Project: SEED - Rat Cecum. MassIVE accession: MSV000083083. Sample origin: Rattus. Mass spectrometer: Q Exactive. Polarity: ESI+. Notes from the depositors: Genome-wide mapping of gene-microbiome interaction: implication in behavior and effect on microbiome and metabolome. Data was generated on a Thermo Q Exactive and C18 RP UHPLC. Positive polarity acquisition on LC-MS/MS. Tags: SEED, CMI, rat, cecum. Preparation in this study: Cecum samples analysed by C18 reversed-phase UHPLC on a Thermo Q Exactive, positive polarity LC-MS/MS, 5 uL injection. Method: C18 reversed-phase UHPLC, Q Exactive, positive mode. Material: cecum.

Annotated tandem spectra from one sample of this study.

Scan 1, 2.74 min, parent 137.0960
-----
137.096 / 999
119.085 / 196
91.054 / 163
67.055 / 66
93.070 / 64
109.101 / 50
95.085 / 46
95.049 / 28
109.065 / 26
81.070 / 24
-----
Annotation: The ion is C9H13O+. Estimated probability 1.00.
Peak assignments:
137.096 = precursor
119.085 = C9H11+ loss of H2O
109.101 = C8H13+ loss of CO
109.065 = C7H9O+ loss of C2H4
95.085 = C7H11+ loss of C2H2O
95.049 = C6H7O+ loss of C3H6
93.070 = C7H9+ loss of C2H4O
91.054 = C7H7+ loss of C2H6O
81.070 = C6H9+ loss of C3H4O
67.055 = C5H7+ loss of C4H6O

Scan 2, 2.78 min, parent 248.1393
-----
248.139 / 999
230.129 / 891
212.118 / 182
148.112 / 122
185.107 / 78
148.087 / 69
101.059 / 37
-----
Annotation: Likely formula C13H17N3O2 ([M+H]+, ion C13H18N3O2+). Estimated probability 0.73.
Peak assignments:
248.139 = precursor
230.129 = C13H16N3O+ loss of H2O
212.118 = C13H14N3+ loss of 2 H2O
185.107 = C12H13N2+ loss of CH5NO2
148.112 = C10H14N+
148.087 = C8H10N3+
101.059 = C5H9O2+
Structure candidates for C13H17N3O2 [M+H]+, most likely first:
OC12ONC(c3ccccn3)C1N1CCC2CC1: 6%
5-[(3-cyano-4,6-dimethyl-2-pyridinyl)amino]pentanoic acid, Cc1cc(C)c(C#N)c(NCCCCC(=O)O)n1: 4%
other: 90%

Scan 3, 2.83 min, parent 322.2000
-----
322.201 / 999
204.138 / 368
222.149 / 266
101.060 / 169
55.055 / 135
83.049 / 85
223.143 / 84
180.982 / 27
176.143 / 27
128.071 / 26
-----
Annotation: The ion is C18H28NO4+. Estimated probability 1.00.
Peak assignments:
322.201 = precursor
222.149 = C13H20NO2+
204.138 = C13H18NO+
176.143 = C12H18N+
128.071 = C6H10NO2+
101.060 = C5H9O2+
83.049 = C5H7O+
55.055 = C4H7+

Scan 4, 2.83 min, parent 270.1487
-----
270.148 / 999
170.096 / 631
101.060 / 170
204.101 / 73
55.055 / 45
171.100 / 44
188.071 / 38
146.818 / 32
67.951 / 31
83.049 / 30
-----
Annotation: Likely formula C17H20NO2 ([M]+, ion C17H20NO2+). Estimated probability 0.78.
Peak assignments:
270.148 = precursor
204.101 = C12H14NO2+ loss of C5H6
188.071 = C11H10NO2+ loss of C6H10
170.096 = C12H12N+
101.060 = C5H9O2+
83.049 = C5H7O+
55.055 = C4H7+
Structure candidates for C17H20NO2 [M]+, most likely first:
O=C(O)CCCC[n+]1ccc(Cc2ccccc2)cc1 (in silico): 9%
O=C(O)CCCC[n+]1cccc(Cc2ccccc2)c1 (in silico): 8%
other: 83%

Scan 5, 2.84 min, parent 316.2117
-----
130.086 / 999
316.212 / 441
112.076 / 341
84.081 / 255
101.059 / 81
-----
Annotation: Likely formula C16H29NO5 ([M+H]+, ion C16H30NO5+). Estimated probability 0.73.
Peak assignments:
316.212 = precursor
130.086 = C6H12NO2+
112.076 = C6H10NO+
101.059 = C5H9O2+
84.081 = C5H10N+

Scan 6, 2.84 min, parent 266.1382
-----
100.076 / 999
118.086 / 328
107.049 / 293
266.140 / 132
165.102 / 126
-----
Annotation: The ion is C14H20NO4+. Estimated probability 1.00.
Peak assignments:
266.140 = precursor
118.086 = C5H12NO2+
107.049 = C7H7O+
100.076 = C5H10NO+

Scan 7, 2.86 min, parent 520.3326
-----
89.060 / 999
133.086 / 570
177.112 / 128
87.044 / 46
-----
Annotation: [M+NH4]+ of undecaethylene glycol (C22H46O12); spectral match. O(CCOCCOCCOCCO)CCOCCOCCOCCOCCOCCOCCO. Belongs to Organic oxygen compounds / Organooxygen compounds.
Peak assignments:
177.112 = C8H17O4+ from *CCOCCOCCOCCO
133.086 = C6H13O3+ from *CCOCCOCCO
89.060 = C4H9O2+ from *CCOCCO
87.044 = C4H7O2+

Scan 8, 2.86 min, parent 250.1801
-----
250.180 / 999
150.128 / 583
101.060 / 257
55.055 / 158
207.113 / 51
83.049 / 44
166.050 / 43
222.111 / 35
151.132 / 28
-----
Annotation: The ion is C15H24NO2+. Estimated probability 1.00.
Peak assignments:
250.180 = precursor
150.128 = C10H16N+
101.060 = C5H9O2+
83.049 = C5H7O+
55.055 = C4H7+

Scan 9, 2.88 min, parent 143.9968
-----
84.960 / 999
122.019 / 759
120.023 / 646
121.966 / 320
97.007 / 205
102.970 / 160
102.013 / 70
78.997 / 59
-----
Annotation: Not annotated.

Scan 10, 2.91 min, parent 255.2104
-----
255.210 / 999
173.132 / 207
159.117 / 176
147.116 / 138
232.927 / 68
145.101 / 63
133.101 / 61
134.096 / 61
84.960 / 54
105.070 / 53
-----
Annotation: The ion is C19H27+. Estimated probability 1.00.
Peak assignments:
255.210 = precursor
173.132 = C13H17+ loss of C6H10
159.117 = C12H15+ loss of C7H12
147.116 = C11H15+
145.101 = C11H13+
133.101 = C10H13+
105.070 = C8H9+
Structure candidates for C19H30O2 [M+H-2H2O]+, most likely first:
CC12C=CCC1C1C(O)CC3CC(O)CCC3(C)C1CC2: 7%
CC12C=CC3C(CCC4CC(O)CCC43C)C1CCC2O: 5%
Cetadiol, CC12CCC3C(CC=C4CC(O)CCC43C)C1CC(O)C2: 3%
other: 85%

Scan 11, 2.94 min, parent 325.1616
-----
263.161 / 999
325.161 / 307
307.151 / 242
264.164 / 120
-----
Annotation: Likely formula C15H26O6 ([M+Na]+, ion C15H26NaO6+). Estimated probability 0.99.
Peak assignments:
325.161 = precursor
307.151 = C15H24NaO5+ loss of H2O
263.161 = C14H24NaO3+ loss of CH2O3

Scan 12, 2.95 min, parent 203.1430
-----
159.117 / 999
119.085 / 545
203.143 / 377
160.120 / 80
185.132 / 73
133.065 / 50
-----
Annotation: The ion is C14H19O+. Possibly formed in the source. Estimated probability 0.99.
Peak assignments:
203.143 = precursor
185.132 = C14H17+ loss of H2O
159.117 = C12H15+ loss of C2H4O
133.065 = C9H9O+ loss of C5H10
119.085 = C9H11+ loss of C5H8O

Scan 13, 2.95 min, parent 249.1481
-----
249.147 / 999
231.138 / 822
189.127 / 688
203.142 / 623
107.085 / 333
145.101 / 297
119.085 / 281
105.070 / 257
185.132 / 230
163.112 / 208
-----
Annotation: The ion is C15H21O3+. Likely class: Prenol lipids. Estimated probability 1.00.
Peak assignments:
249.147 = precursor
231.138 = C15H19O2+ loss of H2O
203.142 = C14H19O+ loss of CH2O2
189.127 = C13H17O+ loss of C2H4O2
185.132 = C14H17+ loss of CH2O2 + H2O
163.112 = C11H15O+ loss of C4H6O2
145.101 = C11H13+
119.085 = C9H11+
107.085 = C8H11+
105.070 = C8H9+

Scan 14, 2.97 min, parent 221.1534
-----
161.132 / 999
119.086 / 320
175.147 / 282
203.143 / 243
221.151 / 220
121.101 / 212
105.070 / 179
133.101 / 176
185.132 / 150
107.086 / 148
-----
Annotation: The ion is C14H21O2+. Estimated probability 1.00.
Peak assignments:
221.151 = precursor
203.143 = C14H19O+ loss of H2O
185.132 = C14H17+ loss of 2 H2O
175.147 = C13H19+ loss of CH2O2
161.132 = C12H17+ loss of C2H4O2
133.101 = C10H13+ loss of C4H8O2
121.101 = C9H13+
119.086 = C9H11+
107.086 = C8H11+
105.070 = C8H9+

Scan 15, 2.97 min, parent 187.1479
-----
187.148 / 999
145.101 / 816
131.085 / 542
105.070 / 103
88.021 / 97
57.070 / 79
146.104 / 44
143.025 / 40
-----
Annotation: The ion is C14H19+. Estimated probability 1.00.
Peak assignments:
187.148 = precursor
145.101 = C11H13+ loss of C3H6
131.085 = C10H11+ loss of C4H8
105.070 = C8H9+ loss of C6H10
57.070 = C4H9+

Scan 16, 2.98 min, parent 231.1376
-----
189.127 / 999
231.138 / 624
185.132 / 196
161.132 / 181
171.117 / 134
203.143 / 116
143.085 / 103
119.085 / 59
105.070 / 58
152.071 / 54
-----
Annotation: The ion is C15H19O2+. Estimated probability 1.00.
Peak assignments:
231.138 = precursor
203.143 = C14H19O+ loss of CO
189.127 = C13H17O+ loss of C2H2O
185.132 = C14H17+ loss of CH2O2
171.117 = C13H15+ loss of C2H4O2
161.132 = C12H17+ loss of C3H2O2
143.085 = C11H11+ loss of C4H8O2
119.085 = C9H11+
105.070 = C8H9+

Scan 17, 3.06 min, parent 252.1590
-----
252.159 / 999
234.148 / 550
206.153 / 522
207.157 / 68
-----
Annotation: Likely formula C14H21NO3 ([M+H]+, ion C14H22NO3+). Estimated probability 0.93.
Peak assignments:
252.159 = precursor
234.148 = C14H20NO2+ loss of H2O
206.153 = C13H20NO+ loss of CH2O2
Structure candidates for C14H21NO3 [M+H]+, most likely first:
CC(C)CC(NCCc1ccc(O)cc1)C(=O)O: 10%
8-(5-hydroxy-6-methyl-2-pyridinyl)octanoic acid, Cc1nc(CCCCCCCC(=O)O)ccc1O: 6%
2-[(2-hydroxy-2-phenylethyl)amino]-4-methylpentanoic acid, CC(C)CC(NCC(O)c1ccccc1)C(=O)O: 5%
other: 79%

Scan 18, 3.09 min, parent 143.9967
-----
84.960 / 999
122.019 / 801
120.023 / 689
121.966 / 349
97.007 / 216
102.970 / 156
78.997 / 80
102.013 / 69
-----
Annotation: Unknown.

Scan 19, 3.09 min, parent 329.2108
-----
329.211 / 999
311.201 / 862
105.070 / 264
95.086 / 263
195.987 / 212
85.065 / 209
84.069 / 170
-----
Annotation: Likely formula C21H28O3 ([M+H]+, ion C21H29O3+). Estimated probability 0.80.
Peak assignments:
329.211 = precursor
311.201 = C21H27O2+ loss of H2O
105.070 = C8H9+
95.086 = C7H11+
85.065 = C5H9O+
Structure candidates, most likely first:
11-Ketoprogesterone, CC(=O)C1CCC2C3CCC4=CC(=O)CCC4(C)C3C(=O)CC12C as [M+H]+: 41%
Tetrahydrocortisone, CC12CCC(O)CC1CCC1C2C(=O)CC2(C)C1CCC2(O)C(=O)CO as [M+H-2H2O]+: 11%
CC12CC(=O)C3C(CCC4=CCCCC43C)C1CCC2=CC(=O)O as [M+H]+: 8%
CC(=O)C1CCC2C3CCC4=CC(=O)CC(=O)C4(C)C3CCC12C as [M+H]+: 4%
other: 36%

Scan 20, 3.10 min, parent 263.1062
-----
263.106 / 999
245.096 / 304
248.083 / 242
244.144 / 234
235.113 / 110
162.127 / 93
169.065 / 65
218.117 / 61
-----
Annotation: The ion is C18H15O2+. Estimated probability 1.00.
Peak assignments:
263.106 = precursor
248.083 = C17H12O2+•
245.096 = C18H13O+ loss of H2O
169.065 = C12H9O+ loss of C6H6O
Structure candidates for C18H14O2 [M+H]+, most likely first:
2,7-Dihydroxy-1,6-dimethylpyrene, Cc1c(O)cc2ccc3c(C)c(O)cc4ccc1c2c43: 16%
10b,10c-dimethylpyrene-2,7-dione, CC12C3=CC(=O)C=C1C=CC1=CC(=O)C=C(C=C3)C12C: 10%
other: 74%

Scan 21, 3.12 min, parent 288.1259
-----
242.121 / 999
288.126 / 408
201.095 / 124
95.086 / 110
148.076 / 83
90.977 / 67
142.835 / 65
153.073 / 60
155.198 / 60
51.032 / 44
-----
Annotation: Best ion formula, uncertain: C13H22NO4S+. Estimated probability 0.72.
Peak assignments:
288.126 = precursor
242.121 = C12H20NO2S+ loss of CH2O2
201.095 = C10H17O2S+ loss of C3H5NO2
153.073 = C9H13S+
148.076 = C9H10NO+
95.086 = C7H11+

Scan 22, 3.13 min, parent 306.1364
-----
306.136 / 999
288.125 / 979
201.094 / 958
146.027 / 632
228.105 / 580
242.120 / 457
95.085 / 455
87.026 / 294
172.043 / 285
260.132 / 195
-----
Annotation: Likely formula C13H23NO5S ([M+H]+, ion C13H24NO5S+). Likely class: Carboxylic acids and derivatives. Estimated probability 0.99.
Peak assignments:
306.136 = precursor
288.125 = C13H22NO4S+ loss of H2O
260.132 = C12H22NO3S+ loss of CH2O2
242.120 = C12H20NO2S+ loss of CH2O2 + H2O
228.105 = C11H18NO2S+ loss of C2H6O3
201.094 = C10H17O2S+
172.043 = C7H10NO2S+
146.027 = C5H8NO2S+
95.085 = C7H11+
87.026 = C4H7S+

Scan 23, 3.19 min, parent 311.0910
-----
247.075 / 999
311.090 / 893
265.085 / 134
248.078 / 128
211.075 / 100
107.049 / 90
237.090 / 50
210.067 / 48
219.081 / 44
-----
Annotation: Likely formula C18H14O5 ([M+H]+, ion C18H15O5+). Estimated probability 0.97.
Peak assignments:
311.090 = precursor
265.085 = C17H13O3+ loss of CH2O2
247.075 = C17H11O2+ loss of CH2O2 + H2O
237.090 = C16H13O2+ loss of C2H2O3
219.081 = C16H11O+ loss of C2H4O4
211.075 = C14H11O2+
107.049 = C7H7O+

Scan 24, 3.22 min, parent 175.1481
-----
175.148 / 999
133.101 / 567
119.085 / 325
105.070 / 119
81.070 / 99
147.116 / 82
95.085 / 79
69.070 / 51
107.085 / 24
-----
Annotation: The ion is C13H19+. Estimated probability 1.00.
Peak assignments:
175.148 = precursor
147.116 = C11H15+ loss of C2H4
133.101 = C10H13+ loss of C3H6
119.085 = C9H11+ loss of C4H8
107.085 = C8H11+ loss of C5H8
105.070 = C8H9+ loss of C5H10
95.085 = C7H11+ loss of C6H8
81.070 = C6H9+ loss of C7H10
69.070 = C5H9+
Structure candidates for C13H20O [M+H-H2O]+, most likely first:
2,5,5-trimethyl-1,3,6,7-tetrahydronaphthalen-2-ol, CC1(O)CC=C2C(=CCCC2(C)C)C1: 12%
CC1=CC2=CC(O)CC(C)(C)C2CC1 (in silico): 3%
other: 85%

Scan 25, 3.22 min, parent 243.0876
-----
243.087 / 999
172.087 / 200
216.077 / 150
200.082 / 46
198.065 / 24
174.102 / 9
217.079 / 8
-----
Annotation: Best structure, with high confidence: lumichrome, Cc1cc2nc3[nH]c(=O)[nH]c(=O)c3nc2cc1C (C12H10N4O2, [M+H]+). Likely class: Pteridines and derivatives. Estimated probability 0.95.
Peak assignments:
243.087 = precursor
216.077 = C11H10N3O2+ loss of HCN
200.082 = C11H10N3O+ loss of HNCO
198.065 = C11H8N3O+ loss of CH3NO
172.087 = C10H10N3+ loss of C2HNO2
Structure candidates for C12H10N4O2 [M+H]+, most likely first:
lumichrome, Cc1cc2nc3[nH]c(=O)[nH]c(=O)c3nc2cc1C: 95%
other: 5%

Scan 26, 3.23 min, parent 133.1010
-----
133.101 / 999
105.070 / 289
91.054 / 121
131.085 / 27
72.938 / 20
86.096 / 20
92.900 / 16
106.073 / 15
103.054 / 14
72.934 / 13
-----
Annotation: The ion is C10H13+. Estimated probability 1.00.
Peak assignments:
133.101 = precursor
105.070 = C8H9+ loss of C2H4
103.054 = C8H7+ loss of C2H6
91.054 = C7H7+ loss of C3H6

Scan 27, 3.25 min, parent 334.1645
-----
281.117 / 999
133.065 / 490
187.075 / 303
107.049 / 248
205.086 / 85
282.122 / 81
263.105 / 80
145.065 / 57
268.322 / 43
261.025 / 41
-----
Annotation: Likely formula C18H20O5 ([M+NH4]+, ion C18H24NO5+). Estimated probability 0.97.
Peak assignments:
281.117 = C18H17O3+ loss of 2 H2O + NH3
205.086 = C12H13O3+
187.075 = C12H11O2+
145.065 = C10H9O+
133.065 = C9H9O+
107.049 = C7H7O+

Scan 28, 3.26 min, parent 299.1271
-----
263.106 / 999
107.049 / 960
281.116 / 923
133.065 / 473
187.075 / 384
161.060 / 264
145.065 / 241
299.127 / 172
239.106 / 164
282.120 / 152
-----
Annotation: C18H18O4, seen as [M+H]+. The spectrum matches Enterolactone, c1ccc(O)cc1CC1COC(=O)C1Cc1cccc(O)c1 (MSI level 2).
Peak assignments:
299.127 = precursor
281.116 = C18H17O3+ loss of H2O
263.106 = C18H15O2+ loss of 2 H2O
239.106 = C16H15O2+ loss of C2H4O2
187.075 = C12H11O2+
161.060 = C10H9O2+
145.065 = C10H9O+
133.065 = C9H9O+
107.049 = C7H7O+ from *Cc1cccc(O)c1

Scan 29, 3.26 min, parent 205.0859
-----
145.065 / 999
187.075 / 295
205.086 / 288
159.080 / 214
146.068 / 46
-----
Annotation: The ion is C12H13O3+. Estimated probability 1.00.
Peak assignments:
205.086 = precursor
187.075 = C12H11O2+ loss of H2O
159.080 = C11H11O+ loss of CH2O2
145.065 = C10H9O+ loss of C2H4O2

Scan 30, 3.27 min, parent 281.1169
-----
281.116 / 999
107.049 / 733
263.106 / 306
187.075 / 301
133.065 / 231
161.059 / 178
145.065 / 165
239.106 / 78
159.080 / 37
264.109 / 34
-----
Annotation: The ion is C18H17O3+. Estimated probability 1.00. Co-elutes with 27, which gives this ion as a fragment: possibly formed in the source.
Peak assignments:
281.116 = precursor
263.106 = C18H15O2+ loss of H2O
239.106 = C16H15O2+ loss of C2H2O
187.075 = C12H11O2+ loss of C6H6O
161.059 = C10H9O2+
159.080 = C11H11O+
145.065 = C10H9O+
133.065 = C9H9O+
107.049 = C7H7O+

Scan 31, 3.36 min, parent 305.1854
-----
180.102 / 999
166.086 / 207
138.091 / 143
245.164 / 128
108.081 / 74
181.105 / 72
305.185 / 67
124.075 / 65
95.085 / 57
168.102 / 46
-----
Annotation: The ion is C17H25N2O3+. Estimated probability 0.98.
Peak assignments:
305.185 = precursor
245.164 = C15H21N2O+ loss of C2H4O2
180.102 = C10H14NO2+
168.102 = C9H14NO2+
166.086 = C9H12NO2+
138.091 = C8H12NO+
124.075 = C7H10NO+
108.081 = C7H10N+
95.085 = C7H11+

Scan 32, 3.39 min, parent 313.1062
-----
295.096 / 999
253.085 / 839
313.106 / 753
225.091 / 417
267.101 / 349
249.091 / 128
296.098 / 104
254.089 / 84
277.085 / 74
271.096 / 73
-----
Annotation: The ion is C18H17O5+. Estimated probability 1.00.
Peak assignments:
313.106 = precursor
295.096 = C18H15O4+ loss of H2O
277.085 = C18H13O3+ loss of 2 H2O
271.096 = C16H15O4+ loss of C2H2O
267.101 = C17H15O3+ loss of CH2O2
253.085 = C16H13O3+ loss of C2H4O2
249.091 = C17H13O2+ loss of CH2O2 + H2O
225.091 = C15H13O2+ loss of C3H4O3

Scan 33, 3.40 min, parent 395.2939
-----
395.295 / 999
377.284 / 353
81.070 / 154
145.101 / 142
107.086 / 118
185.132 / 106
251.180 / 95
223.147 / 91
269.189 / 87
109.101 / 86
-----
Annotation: The ion is C27H39O2+. Likely class: Steroids and steroid derivatives. Estimated probability 0.99.
Peak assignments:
395.295 = precursor
377.284 = C27H37O+ loss of H2O
269.189 = C19H25O+
251.180 = C19H23+
223.147 = C17H19+
185.132 = C14H17+
145.101 = C11H13+
109.101 = C8H13+
107.086 = C8H11+
81.070 = C6H9+

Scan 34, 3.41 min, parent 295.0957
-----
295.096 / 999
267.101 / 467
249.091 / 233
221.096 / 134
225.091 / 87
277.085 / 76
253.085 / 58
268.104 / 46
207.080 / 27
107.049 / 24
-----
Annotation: The ion is C18H15O4+. Estimated probability 1.00.
Peak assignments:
295.096 = precursor
277.085 = C18H13O3+ loss of H2O
267.101 = C17H15O3+ loss of CO
253.085 = C16H13O3+ loss of C2H2O
249.091 = C17H13O2+ loss of CH2O2
225.091 = C15H13O2+ loss of C3H2O2
221.096 = C16H13O+ loss of C2H2O3
207.080 = C15H11O+ loss of C3H4O3
107.049 = C7H7O+

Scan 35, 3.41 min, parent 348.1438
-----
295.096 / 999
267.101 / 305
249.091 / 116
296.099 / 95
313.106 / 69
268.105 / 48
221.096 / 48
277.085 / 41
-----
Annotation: The ion is C18H22NO6+. Estimated probability 0.99.
Peak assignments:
313.106 = C18H17O5+ loss of H2O + NH3
295.096 = C18H15O4+ loss of 2 H2O + NH3
277.085 = C18H13O3+ loss of H9NO3
267.101 = C17H15O3+ loss of CH7NO3
249.091 = C17H13O2+ loss of CH9NO4
221.096 = C16H13O+

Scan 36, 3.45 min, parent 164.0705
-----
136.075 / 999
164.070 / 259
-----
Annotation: The ion is C9H10NO2+. Estimated probability 0.99.
Peak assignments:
164.070 = precursor
136.075 = C8H10NO+ loss of CO

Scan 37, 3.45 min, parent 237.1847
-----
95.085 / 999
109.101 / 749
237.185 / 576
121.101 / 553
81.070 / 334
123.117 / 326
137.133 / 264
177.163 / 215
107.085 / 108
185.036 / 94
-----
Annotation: The ion is C15H25O2+. Estimated probability 1.00.
Peak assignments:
237.185 = precursor
177.163 = C13H21+ loss of C2H4O2
137.133 = C10H17+
123.117 = C9H15+
121.101 = C9H13+
109.101 = C8H13+
107.085 = C8H11+
95.085 = C7H11+
81.070 = C6H9+

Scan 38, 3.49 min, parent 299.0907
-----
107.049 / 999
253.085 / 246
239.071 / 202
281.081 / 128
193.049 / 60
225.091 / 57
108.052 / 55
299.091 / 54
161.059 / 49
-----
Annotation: The ion is C17H15O5+. Estimated probability 1.00.
Peak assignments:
299.091 = precursor
281.081 = C17H13O4+ loss of H2O
253.085 = C16H13O3+ loss of CH2O2
239.071 = C15H11O3+ loss of C2H4O2
225.091 = C15H13O2+ loss of C2H2O3
193.049 = C10H9O4+
161.059 = C10H9O2+
107.049 = C7H7O+
